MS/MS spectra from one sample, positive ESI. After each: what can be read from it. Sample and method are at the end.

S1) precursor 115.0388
over 60% at m/z 85.029 [C4H5O2+] 97.028 [C5H5O2+].
25 to 60% at m/z 71.013 [C3H3O2+].
5 to 25% at m/z 73.029 [C3H5O2+] 115.039 [precursor].
up to 5% at m/z 75.044 87.044 [C4H7O2+].
Interpretation: Ion formula C5H7O3+; adduct and structure open. Estimated probability 0.99. Observed at 513 s.

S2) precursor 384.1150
over 60% at m/z 252.073 [C9H10N5O4+ (*n1cnc2c(NC(CC(=O)O)C(=O)O)ncnc21)].
5 to 25% at m/z 136.062 [C5H6N5+ protonated adenine] 162.077 [C7H8N5+] 188.057 [C8H6N5O+] 192.052 [C7H6N5O2+] 206.067 [C8H8N5O2+] 234.062 [C9H8N5O3+] 384.115 [precursor].
up to 5% at m/z 148.062 [C6H6N5+].
Interpretation: Level 2: S-N6-succinyladenosine | C14H17N5O8 | [M+H]+ | c1nc(NC(CC(=O)O)C(=O)O)c2ncn(C3OC(CO)C(O)C3O)c2n1. (Nucleosides, nucleotides, and analogues / Purine nucleosides). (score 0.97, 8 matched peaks). Observed at 494 s.

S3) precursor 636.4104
over 60% at m/z 255.211 [C19H27+] 576.390 [C33H54NO7+].
25 to 60% at m/z 161.133 [C12H17+] 636.411 [precursor].
5 to 25% at m/z 84.081 [C5H10N+] 85.029 [C4H5O2+] 131.086 [C10H11+] 145.101 [C11H13+] 147.117 [C11H15+] 149.096 [C10H13O+] 159.117 [C12H15+] 163.112 [C11H15O+] 435.275 [C25H39O6+] 547.363 [C32H51O7+].
Interpretation: Ion formula C35H58NO9+; adduct and structure open. Class: Steroids and steroid derivatives. Estimated probability 0.98. Observed at 511 s.

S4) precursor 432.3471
over 60% at m/z 414.336 [C27H44NO2+].
25 to 60% at m/z 161.132 [C12H17+] 273.221 [C19H29O+] 432.347 [precursor].
5 to 25% at m/z 84.081 [C5H10N+] 89.060 112.076 [C6H10NO+] 133.086 137.071 147.117 [C11H15+] 255.210 [C19H27+] 415.322 [C27H43O3+].
up to 5% at m/z 107.086 159.117 [C12H15+].
Interpretation: C27H46NO3+; most likely C27H45NO3 as [M+H]+. No structure assigned. Class: Steroids and steroid derivatives. Estimated probability 0.97. Observed at 491 s.
Possible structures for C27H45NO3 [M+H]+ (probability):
CC1CNC2(OC3CC4C5CCC6CC(O)CCC6(C)C5CCC4(C)C3C2C)C(O)C1, p=0.10
other, p=0.90

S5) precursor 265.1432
over 60% at m/z 105.070 [C8H9+] 119.085 [C9H11+] 135.080 [C9H11O+] 175.075 [C11H11O2+] 265.143 [precursor].
25 to 60% at m/z 95.049 [C6H7O+] 121.065 [C8H9O+] 147.080 [C10H11O+] 159.117 [C12H15+] 161.096 [C11H13O+] 175.112 [C12H15O+] 187.112 [C13H15O+] 203.107 [C13H15O2+] 247.133 [C15H19O3+].
Interpretation: Ion formula C15H21O4+; adduct and structure open. Estimated probability 1.00. Observed at 474 s.

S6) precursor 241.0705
over 60% at m/z 97.029 [C5H5O2+].
5 to 25% at m/z 73.029 [C3H5O2+] 81.034 [C5H5O+] 85.029 [C4H5O2+] 99.044 [C5H7O2+] 109.028 [C6H5O2+] 115.039 [C5H7O3+] 127.039 [C6H7O3+] 241.071 [precursor].
up to 5% at m/z 71.049 83.049 87.044 [C4H7O2+] 95.049 111.044.
Interpretation: Ion formula C11H13O6+; adduct and structure open. Estimated probability 0.99. Observed at 515 s.

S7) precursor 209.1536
over 60% at m/z 83.049 [C5H7O+] 151.112 [C10H15O+] 167.143 [C11H19O+].
25 to 60% at m/z 83.086 [C6H11+] 106.041 [C7H6O+•] 107.085 [C8H11+] 109.065 [C7H9O+] 109.101 [C8H13+] 121.065 [C8H9O+] 149.060 209.154 [precursor].
5 to 25% at m/z 93.070 [C7H9+] 95.049 [C6H7O+] 97.065 [C6H9O+].
Interpretation: Ion formula C13H21O2+; adduct and structure open. May be an in-source fragment. Estimated probability 1.00. Observed at 492 s.

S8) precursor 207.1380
over 60% at m/z 91.054 [C7H7+] 119.049 [C8H7O+] 119.086 [C9H11+] 147.044 147.117 [C11H15+] 175.039 207.138 [precursor].
25 to 60% at m/z 105.070 [C8H9+] 107.086 [C8H11+] 123.080 [C8H11O+] 133.101 [C10H13+] 137.096 [C9H13O+] 161.133 [C12H17+] 189.127 [C13H17O+].
Interpretation: Ion formula C13H19O2+; adduct and structure open. Estimated probability 1.00. Observed at 504 s.

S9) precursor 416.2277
over 60% at m/z 216.123 [C10H18NO4+].
25 to 60% at m/z 123.117 [C9H15+] 159.065 [C7H11O4+] 416.228 [precursor].
5 to 25% at m/z 81.070 [C6H9+] 84.081 [C5H10N+] 86.097 [C5H12N+] 99.044 [C5H7O2+] 102.091 [C5H12NO+] 115.039 [C5H7O3+] 145.050 [C6H9O4+] 200.139 202.107 [C9H16NO4+].
up to 5% at m/z 242.139 [C12H20NO4+].
Interpretation: C20H34NO8+; most likely C20H33NO8 as [M+H]+. No structure assigned. Estimated probability 0.97. Observed at 476 s.
Possible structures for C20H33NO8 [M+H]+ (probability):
COC(=O)CCC(=O)OCCN1C(C)(C)CC(OC(=O)CCC(=O)O)CC1(C)C (in silico), p=0.18
other, p=0.82

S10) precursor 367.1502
over 60% at m/z 146.060 [C9H8NO+] 188.071 [C11H10NO2+] 229.097 [C13H13N2O2+].
25 to 60% at m/z 130.065 [C9H8N+] 144.081 [C10H10N+] 156.081 [C11H10N+] 332.113 [C17H18NO6+] 349.139.
5 to 25% at m/z 132.081 [C9H10N+] 168.081 [C12H10N+] 183.092 [C12H11N2+] 258.112 [C15H16NO3+] 276.123 [C15H18NO4+] 331.129.
Interpretation: Level 3: C17H22N2O7 | [M+H]+ | 1-beta-D-Glucopyranosyl-L-tryptophan or isomer | NC(Cc1cn(C2OC(CO)C(O)C(O)C2O)c2ccccc12)C(=O)O. Observed at 457 s.

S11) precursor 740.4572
over 60% at m/z 740.459 [precursor].
5 to 25% at m/z 70.065 [C4H8N+] 85.029 [C4H5O2+] 91.039 [C3H7O3+] 97.028 [C5H5O2+] 105.070 [C8H9+] 124.112 [C8H14N+] 126.128 [C8H16N+] 127.039 [C6H7O3+] 147.117 [C11H15+] 159.117 [C12H15+] 161.133 [C12H17+] 255.211 [C19H27+] 722.448 [C39H64NO11+].
Interpretation: C39H66NO12+; most likely C39H65NO12 as [M+H]+. No structure assigned. Class: Steroids and steroid derivatives. Estimated probability 0.99. Observed at 512 s.
Possible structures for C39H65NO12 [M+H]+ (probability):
gamma-Tomatine, CC1CCC2(NC1)OC1CC3C4CCC5CC(OC6OC(CO)C(OC7OC(CO)C(O)C(O)C7O)C(O)C6O)CCC5(C)C4CCC3(C)C1C2C, p=0.30
CC1CCC2(NC1)OC1CC3C4CCC5CC(OC6OC(CO)C(O)C(O)C6OC6OC(CO)C(O)C(O)C6O)CCC5(C)C4CCC3(C)C1C2C (in silico), p=0.03
other, p=0.67

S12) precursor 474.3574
over 60% at m/z 273.221 [C19H29O+] 414.337 [C27H44NO2+].
25 to 60% at m/z 161.133 [C12H17+] 255.211 [C19H27+] 474.358 [precursor].
5 to 25% at m/z 84.081 [C5H10N+] 131.086 [C10H11+] 140.107 [C8H14NO+] 147.117 [C11H15+] 149.096 [C10H13O+] 159.117 [C12H15+] 163.112 [C11H15O+] 385.310 [C26H41O2+] 396.326 [C27H42NO+].
Interpretation: Ion formula C29H48NO4+; adduct and structure open. Class: Steroids and steroid derivatives. Estimated probability 1.00. Observed at 511 s.

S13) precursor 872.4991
over 60% at m/z 872.501 [precursor].
25 to 60% at m/z 73.029 [C3H5O2+] 85.029 [C4H5O2+] 97.028 [C5H5O2+] 161.133 [C12H17+].
5 to 25% at m/z 70.065 [C4H8N+] 105.070 [C8H9+] 114.091 [C6H12NO+] 115.039 [C5H7O3+] 124.112 [C8H14N+] 126.128 [C8H16N+] 147.117 [C11H15+] 159.117 [C12H15+] 255.211 [C19H27+].
Interpretation: C44H74NO16+; most likely C44H73NO16 as [M+H]+. No structure assigned. Class: Steroids and steroid derivatives. Estimated probability 0.99. Observed at 513 s.
Possible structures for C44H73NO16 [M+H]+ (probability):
CC1CCC2(NC1)OC1CC3C4CCC5CC(OC6OC(CO)C(OC7OC(CO)C(O)C(OC8OCC(O)C(O)C8O)C7O)C(O)C6O)CCC5(C)C4CCC3(C)C1C2C, p=0.09
CC1CCC2(NC1)OC1CC3C4CCC5CC(OC6OC(CO)C(OC7OC(CO)C(O)C(O)C7OC7OCC(O)C(O)C7O)C(O)C6O)CCC5(C)C4CCC3(C)C1C2C, p=0.05
CC1CCC2(NC1)OC1CC3C4CCC5CC(OC6OC(CO)C(O)C(OC7OCC(O)C(O)C7O)C6OC6OC(CO)C(O)C(O)C6O)CCC5(C)C4CCC3(C)C1C2C (in silico), p=0.03
other, p=0.83

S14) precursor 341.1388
over 60% at m/z 137.060 [C8H9O2+].
25 to 60% at m/z 175.075 [C11H11O2+] 291.101 [C19H15O3+].
5 to 25% at m/z 187.075 [C12H11O2+] 219.081 [C16H11O+] 248.083 251.107 [C17H15O2+] 263.106 [C18H15O2+] 270.088 [C16H14O4+•] 271.096 [C16H15O4+] 279.101 [C18H15O3+] 311.127 [C19H19O4+] 323.127 [C20H19O4+] 341.141 [precursor].
Interpretation: Ion formula C20H21O5+; adduct and structure open. Estimated probability 1.00. Observed at 488 s.

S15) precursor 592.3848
over 60% at m/z 574.374 [C33H52NO7+].
25 to 60% at m/z 253.195 [C19H25+] 592.385 [precursor].
5 to 25% at m/z 84.081 [C5H10N+] 85.028 [C4H5O2+] 91.039 [C3H7O3+] 131.086 [C10H11+] 133.101 [C10H13+] 147.117 [C11H15+] 157.101 [C12H13+] 159.117 [C12H15+] 271.205 [C19H27O+] 433.259 [C25H37O6+] 575.360 [C33H51O8+].
Interpretation: C33H54NO8+; most likely C33H53NO8 as [M+H]+. No structure assigned. Class: Steroids and steroid derivatives. Estimated probability 0.99. Observed at 488 s.
Possible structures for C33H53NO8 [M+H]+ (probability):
CC1CNC2(OC3CC4C5CC=C6CC(OC7OC(CO)C(O)C(O)C7O)CCC6(C)C5CCC4(C)C3C2C)C(O)C1 (in silico), p=0.15
other, p=0.85

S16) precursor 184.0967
over 60% at m/z 124.076 [C7H10NO+] 184.097 [precursor].
25 to 60% at m/z 142.050 [C6H8NO3+].
5 to 25% at m/z 84.044 [C4H6NO+] 95.049 [C6H7O+] 98.060 [C5H8NO+] 110.059 [C6H8NO+] 112.075 [C6H10NO+] 138.055 [C7H8NO2+] 138.091 [C8H12NO+] 142.086 [C7H12NO2+] 166.050 166.086 [C9H12NO2+].
up to 5% at m/z 96.081 [C6H10N+].
Interpretation: Ion formula C9H14NO3+; adduct and structure open. Estimated probability 0.99. Observed at 397 s.

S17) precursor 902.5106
over 60% at m/z 85.029 [C4H5O2+] 902.511 [precursor].
25 to 60% at m/z 97.028 [C5H5O2+] 161.133 [C12H17+].
5 to 25% at m/z 70.065 [C4H8N+] 105.070 [C8H9+] 109.028 [C6H5O2+] 124.112 [C8H14N+] 126.128 [C8H16N+] 127.039 [C6H7O3+] 145.050 [C6H9O4+] 147.117 [C11H15+] 159.117 [C12H15+] 255.211 [C19H27+].
Interpretation: C45H76NO17+; most likely C45H75NO17 as [M+H]+. No structure assigned. Estimated probability 0.99. Observed at 513 s.
Possible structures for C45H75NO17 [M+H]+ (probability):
CC1CCC2(NC1)OC1CC3C4CCC5CC(OC6OC(CO)C(OC7OC(CO)C(O)C(O)C7OC7OC(CO)C(O)C(O)C7O)C(O)C6O)CCC5(C)C4CCC3(C)C1C2C, p=0.27
CC1CCC2(NC1)OC1CC3C4CCC5CC(OC6OC(CO)C(O)C(OC7OC(CO)C(O)C(O)C7O)C6OC6OC(CO)C(O)C(O)C6O)CCC5(C)C4CCC3(C)C1C2C (in silico), p=0.05
other, p=0.68

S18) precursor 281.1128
over 60% at m/z 120.081 [C8H10N+ phenylalanine immonium].
25 to 60% at m/z 88.039 [C3H6NO2+] 166.086 [C9H12NO2+].
5 to 25% at m/z 72.081 84.081 86.096 91.054 [C7H7+ benzyl/tropylium] 151.039 172.076 [C11H10NO+] 175.087 [C10H11N2O+] 200.071 [C12H10NO2+] 221.093 235.108 [C12H15N2O3+] 246.076 [C13H12NO4+].
Interpretation: Neutral formula C13H16N2O5 ([M+H]+); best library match Asp-Phe, SMILES NC(CC(=O)O)C(O)=NC(Cc1ccccc1)C(=O)O. Class: Carboxylic acids and derivatives. Observed at 458 s.

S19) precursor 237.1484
over 60% at m/z 159.081 [C11H11O+] 201.127 [C14H17O+].
25 to 60% at m/z 131.086 [C10H11+] 147.080 [C10H11O+] 161.096 [C11H13O+] 173.132 [C13H17+].
5 to 25% at m/z 91.054 [C7H7+] 105.070 [C8H9+] 121.065 [C8H9O+] 133.101 [C10H13+] 145.065 145.101 [C11H13+] 173.096 [C12H13O+] 237.148 [precursor].
Interpretation: Ion formula C14H21O3+; adduct and structure open. Estimated probability 1.00. Observed at 490 s.

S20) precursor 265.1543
over 60% at m/z 177.055 [C10H9O3+].
25 to 60% at m/z 145.028 [C9H5O2+].
5 to 25% at m/z 72.081 [C4H10N+] 89.107 [C4H13N2+] 117.033 [C8H5O+] 120.081 248.128 [C14H18NO3+] 265.155 [precursor].
up to 5% at m/z 86.097 119.086 135.081 149.060 [C9H9O2+] 163.039 [C9H7O3+] 175.076.
Interpretation: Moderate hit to Feruloylputrescine, COc1cc(C=CC(=O)NCCCCN)ccc1O; C14H20N2O3 as [M+H]+. The formula is firmer than the structure. Belongs to Phenylpropanoids and polyketides > Cinnamic acids and derivatives. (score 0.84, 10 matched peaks). Observed at 451 s.

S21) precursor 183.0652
over 60% at m/z 141.055 [C7H9O3+].
25 to 60% at m/z 109.028 [C6H5O2+] 183.065 [precursor].
5 to 25% at m/z 100.112 123.044 [C7H7O2+] 126.031 [C6H6O3+•] 155.086 165.043 168.093.
up to 5% at m/z 81.034 95.049 113.964 123.080 131.974.
Interpretation: C9H11O4+; most likely C9H10O4 as [M+H]+. No structure assigned. Estimated probability 0.92. Observed at 480 s.

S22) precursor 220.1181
over 60% at m/z 90.055 [C3H8NO2+].
25 to 60% at m/z 202.107 [C9H16NO4+] 220.118 [precursor].
5 to 25% at m/z 72.045 [C3H6NO+] 85.065 [C5H9O+] 95.049 [C6H7O+] 98.024 [C4H4NO2+] 103.075 [C5H11O2+ (*C(O)C(C)(C)CO)] 116.034 [C4H6NO3+ (*C(=O)NCCC(=O)O)] 124.076 [C7H10NO+] 142.086 [C7H12NO2+] 149.961 174.113 [C8H16NO3+] 184.097 [C9H14NO3+].
Interpretation: [M+H]+ of pantothenic acid (C9H17NO5); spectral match. CC(C)(CO)C(O)C(=O)NCCC(=O)O. Class: Organic oxygen compounds > Organooxygen compounds. Observed at 429 s.

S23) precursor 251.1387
over 60% at m/z 163.039 [C9H7O3+ caffeoyl acylium].
5 to 25% at m/z 72.081 [C4H10N+ (*CCCCN)] 89.107 [C4H13N2+ (*NCCCCN)] 135.044 [C8H7O2+ (*C=Cc1ccc(O)c(O)c1)] 145.028 234.112 [C13H16NO3+] 251.139 [precursor].
up to 5% at m/z 89.038 [C7H5+] 117.033 [C8H5O+].
Interpretation: Putatively Caffeoyl putrescin (C13H18N2O3, [M+H]+): NCCCCNC(=O)C=Cc1ccc(O)c(O)c1. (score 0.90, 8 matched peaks). Observed at 436 s.

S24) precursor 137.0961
over 60% at m/z 137.096 [precursor].
25 to 60% at m/z 109.065 [C7H9O+] 109.101 [C8H13+] 122.073 [C8H10O+•].
5 to 25% at m/z 81.070 [C6H9+] 91.054 [C7H7+] 95.049 [C6H7O+] 95.086 [C7H11+] 107.049 [C7H7O+] 119.086 [C9H11+].
up to 5% at m/z 79.054 [C6H7+] 93.070 [C7H9+] 107.086 [C8H11+] 121.065 [C8H9O+].
Interpretation: Ion formula C9H13O+; adduct and structure open. Estimated probability 1.00. Observed at 503 s.

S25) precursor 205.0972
over 60% at m/z 146.060 [C9H8NO+] 188.071 [C11H10NO2+].
25 to 60% at m/z 118.065 [C8H8N+].
5 to 25% at m/z 132.081 [C9H10N+] 144.081 [C10H10N+] 159.092 [C10H11N2+] 170.060 [C11H8NO+].
up to 5% at m/z 130.065 [C9H8N+] 143.073 151.039.
Interpretation: Putatively Tryptophan (C11H12N2O2, [M+H]+): NC(Cc1c[nH]c2ccccc12)C(=O)O Ambiguous: O=C(O)CNCc1c[nH]c2ccccc12 fits too. Observed at 455 s.

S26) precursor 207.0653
over 60% at m/z 91.054 [C7H7+] 119.049 [C8H7O+] 147.044 [C9H7O2+] 175.039 [C10H7O3+].
25 to 60% at m/z 207.065 [precursor].
5 to 25% at m/z 95.086 119.086 [C9H11+] 123.080 [C8H11O+] 149.023 [C8H5O3+] 149.096 157.040 179.070 [C10H11O3+] 189.127 192.042 [C10H8O4+•].
Interpretation: Ion formula C11H11O4+; adduct and structure open. Class: Cinnamic acids and derivatives. Estimated probability 1.00. Observed at 481 s.

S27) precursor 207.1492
over 60% at m/z 190.123 [C12H16NO+].
25 to 60% at m/z 72.081 [C4H10N+] 91.054 [C7H7+] 207.150 [precursor].
5 to 25% at m/z 120.081 [C8H10N+].
up to 5% at m/z 84.960 147.117.
Interpretation: C12H19N2O+; most likely C12H18N2O as [M+H]+. No structure assigned. Class: Benzene and substituted derivatives. Estimated probability 1.00. Observed at 390 s.
Possible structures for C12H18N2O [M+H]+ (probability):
N-(4-aminobutyl)-2-phenylacetamide, NCCCCNC(=O)Cc1ccccc1 (in silico), p=0.22
other, p=0.78

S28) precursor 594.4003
over 60% at m/z 576.389 [C33H54NO7+].
25 to 60% at m/z 161.132 [C12H17+] 255.210 [C19H27+] 594.400 [precursor].
5 to 25% at m/z 84.081 [C5H10N+] 85.028 [C4H5O2+] 91.039 [C3H7O3+] 131.085 [C10H11+] 145.101 [C11H13+] 147.117 [C11H15+] 159.117 [C12H15+] 173.132 [C13H17+] 435.274 [C25H39O6+] 577.376.
Interpretation: C33H56NO8+; most likely C33H55NO8 as [M+H]+. No structure assigned. Class: Steroids and steroid derivatives. Estimated probability 0.97. Observed at 490 s.
Possible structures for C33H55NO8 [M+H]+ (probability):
CC1CNC2(OC3CC4C5CCC6CC(OC7OC(CO)C(O)C(O)C7O)CCC6(C)C5CCC4(C)C3C2C)C(O)C1 (in silico), p=0.12
other, p=0.88

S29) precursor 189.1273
over 60% at m/z 189.127 [precursor].
25 to 60% at m/z 119.086 [C9H11+] 171.117 [C13H15+].
5 to 25% at m/z 105.070 [C8H9+] 133.101 [C10H13+] 135.080 [C9H11O+] 143.086 [C11H11+] 147.081 [C10H11O+] 147.117 [C11H15+] 156.094 [C12H12+•] 161.096 [C11H13O+] 161.133 [C12H17+] 165.022 174.104 [C12H14O+•].
Interpretation: Ion formula C13H17O+; adduct and structure open. Estimated probability 1.00. Observed at 504 s.

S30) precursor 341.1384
over 60% at m/z 137.060 [C8H9O2+].
25 to 60% at m/z 129.070 [C10H9+] 167.070 [C9H11O3+] 175.076 [C11H11O2+] 187.076 [C12H11O2+] 281.117 [C18H17O3+] 309.112 [C19H17O4+] 341.139 [precursor].
5 to 25% at m/z 159.081 [C11H11O+] 161.060 [C10H9O2+] 249.091 [C17H13O2+] 251.107 [C17H15O2+] 279.101 [C18H15O3+] 311.127 [C19H19O4+].
Interpretation: Ion formula C20H21O5+; adduct and structure open. Estimated probability 1.00. Observed at 511 s.

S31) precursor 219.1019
over 60% at m/z 174.068 [C11H10O2+•] 189.091 [C12H13O2+] 219.102 [precursor].
25 to 60% at m/z 129.070 [C10H9+] 131.086 [C10H11+] 141.070 [C11H9+] 159.081 [C11H11O+] 201.091 [C13H13O2+].
5 to 25% at m/z 157.065 [C11H9O+] 158.073 [C11H10O+•] 169.065 [C12H9O+] 170.073 175.075 [C11H11O2+] 186.068 [C12H10O2+•].
Interpretation: Ion formula C13H15O3+; adduct and structure open. Estimated probability 1.00. Observed at 478 s.

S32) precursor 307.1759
over 60% at m/z 177.055 [C10H9O3+ feruloyl acylium] 307.176 [precursor].
25 to 60% at m/z 145.028 [C9H5O2+].
5 to 25% at m/z 72.081 [C4H10N+] 114.103 [C5H12N3+ (*CCCCN=C(N)N)] 131.129 [C5H15N4+ (*NCCCCN=C(N)N)] 290.149.
up to 5% at m/z 115.086 117.033 149.060 247.144 248.128.
Interpretation: Neutral formula C15H22N4O3 ([M+H]+); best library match Feruloyl agmatine, SMILES COc1cc(C=CC(=O)NCCCCN=C(N)N)ccc1O. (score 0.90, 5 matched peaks). Observed at 437 s.

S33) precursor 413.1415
over 60% at m/z 136.062 [C5H6N5+ protonated adenine] 162.041 [C6H4N5O+].
25 to 60% at m/z 281.099 [C10H13N6O4+ (*n1cnc2c(NC(=O)NC(C(=O)O)C(C)O)ncnc21)].
5 to 25% at m/z 120.066 [C4H10NO3+ (*NC(C(=O)O)C(C)O)] 163.039 [C9H7O3+].
up to 5% at m/z 70.066.
Interpretation: [M+H]+ of N6-Threonylcarbamoyladenosine (C15H20N6O8); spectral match. C(=O)(Nc1ncnc2c1ncn2C1OC(CO)C(O)C1O)NC(C(=O)O)C(C)O. Observed at 487 s.

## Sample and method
Source: Solanum lycopersicum
Instrument: Q Exactive
This injection: material: Stem; method: Scherzo column, positive ESI, Q Exactive; extract: methanol-water (1:1)
Study: Tomato Endophyte Positive Mode
Keywords: Tomato, Endophyte
